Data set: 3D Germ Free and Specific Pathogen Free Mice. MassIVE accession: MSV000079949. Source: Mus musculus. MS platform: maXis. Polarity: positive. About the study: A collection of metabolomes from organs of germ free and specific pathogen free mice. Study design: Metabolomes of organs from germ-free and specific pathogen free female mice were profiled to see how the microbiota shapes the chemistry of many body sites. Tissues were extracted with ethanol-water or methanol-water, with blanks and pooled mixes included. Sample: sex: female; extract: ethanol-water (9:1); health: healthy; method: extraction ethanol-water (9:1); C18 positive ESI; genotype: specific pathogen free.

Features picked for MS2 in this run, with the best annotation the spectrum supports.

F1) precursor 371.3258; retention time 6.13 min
95.0904  66,
102.0718  56,
104.1182  69,
107.0962  69,
165.1868  62,
184.0739  72,
205.0863  56,
211.2126  136,
212.9515  61,
245.0795  55,
267.8245  56,
268.2632  999 <C17H34NO+ loss of C4H9NO2>,
268.3013  60 <C18H38N+ loss of C3H5NO3>,
269.2723  146,
270.2743  109,
324.3362  60,
326.0893  57,
349.0397  58
Result: Ion formula C21H43N2O3+; adduct and structure open.

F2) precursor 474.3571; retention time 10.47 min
129.1022  82,
160.1187  225,
206.1183  115 <C12H16NO2+>,
222.1170  117,
247.1619  93,
250.1088  140 <C13H16NO4+>,
276.1273  103,
287.1789  84,
288.2323  391 <C19H30NO+ loss of C10H18O3>,
289.2343  104,
290.2282  84,
316.2277  140 <C20H30NO2+ loss of C9H18O2>,
362.2321  999 <C21H32NO4+ loss of C8H16>,
363.2367  145,
433.3315  124 <C27H45O4+ loss of C2H3N>,
471.3210  209,
471.3959  93,
472.3333  204
Result: Ion formula C29H48NO4+; adduct and structure open. Likely class: Quinolines and derivatives.
